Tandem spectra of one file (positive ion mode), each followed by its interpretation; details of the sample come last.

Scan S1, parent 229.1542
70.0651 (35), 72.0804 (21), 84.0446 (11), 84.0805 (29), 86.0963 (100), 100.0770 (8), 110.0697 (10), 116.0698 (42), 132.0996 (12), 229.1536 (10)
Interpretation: Ion C11H21N2O3+, likely [M+H]+ of C11H20N2O3; structure open. Retention 0.5 min.
Peak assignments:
  70.0651 C4H8N+
  72.0804 C4H10N+
  84.0446 C4H6NO+
  84.0805 C5H10N+
  86.0963 C5H12N+
  116.0698 C5H10NO2+
  229.1536 precursor

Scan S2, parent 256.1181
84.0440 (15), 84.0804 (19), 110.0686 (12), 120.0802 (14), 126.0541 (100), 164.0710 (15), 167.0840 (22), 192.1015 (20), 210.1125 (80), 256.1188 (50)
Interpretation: Tentative composition C12H18NO5+. Retention 0.6 min.
Peak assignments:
  84.0440 C4H6NO+
  84.0804 C5H10N+
  126.0541 C6H8NO2+
  164.0710 C9H10NO2+
  192.1015 C11H14NO2+
  210.1125 C11H16NO3+
  256.1188 precursor

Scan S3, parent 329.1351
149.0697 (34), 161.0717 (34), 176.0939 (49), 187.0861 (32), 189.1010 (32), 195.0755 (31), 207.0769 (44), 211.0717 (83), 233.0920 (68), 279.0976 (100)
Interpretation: Ion C14H21N2O7+, likely [M+H]+ of C14H20N2O7; structure open. Retention 2.3 min.
Chance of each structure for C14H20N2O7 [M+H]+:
  CC=C(NC1=C(OC)C(=NCC(=O)O)CC(O)(CO)C1)C(=O)O (0.21)
  COC1=C(NC(C(=O)O)C(C)O)C=C(CO)CC1=NCC(=O)O (in silico) (0.07)
  not listed (0.72)
Peak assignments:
  149.0697 C8H9N2O+
  176.0939 C10H12N2O+•
  187.0861 C11H11N2O+
  189.1010 C11H13N2O+
  195.0755 C9H11N2O3+
  207.0769 C10H11N2O3+
  211.0717 C9H11N2O4+
  233.0920 C12H13N2O3+
  279.0976 C13H15N2O5+

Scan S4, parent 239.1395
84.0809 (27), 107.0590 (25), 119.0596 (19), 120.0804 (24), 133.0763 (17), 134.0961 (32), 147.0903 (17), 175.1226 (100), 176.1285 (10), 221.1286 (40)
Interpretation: Ion C12H19N2O3+, likely [M+H]+ of C12H18N2O3; structure open. Retention 2.3 min.
Peak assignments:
  84.0809 C5H10N+
  107.0590 C6H7N2+
  119.0596 C7H7N2+
  133.0763 C8H9N2+
  134.0961 C9H12N+
  147.0903 C9H11N2+
  175.1226 C11H15N2+
  221.1286 C12H17N2O2+

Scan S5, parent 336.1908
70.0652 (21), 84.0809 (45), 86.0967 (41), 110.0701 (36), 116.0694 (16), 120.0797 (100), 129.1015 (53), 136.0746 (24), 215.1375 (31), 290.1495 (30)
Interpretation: Ion C17H26N3O4+, likely [M+H]+ of C17H25N3O4; structure open. Retention 2.5 min.
Peak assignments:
  70.0652 C4H8N+
  84.0809 C5H10N+
  86.0967 C5H12N+
  110.0701 C5H8N3+
  116.0694 C5H10NO2+
  129.1015 C6H13N2O+
  136.0746 C8H10NO+
  215.1375 C10H19N2O3+
  290.1495 C15H20N3O3+

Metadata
Source: Homo sapiens
MS platform: maXis
Preparation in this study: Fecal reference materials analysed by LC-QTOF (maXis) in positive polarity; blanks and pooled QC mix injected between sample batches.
Sample metadata: method: positive polarity, maXis Q-TOF; material: homogenized human fecal material
Project: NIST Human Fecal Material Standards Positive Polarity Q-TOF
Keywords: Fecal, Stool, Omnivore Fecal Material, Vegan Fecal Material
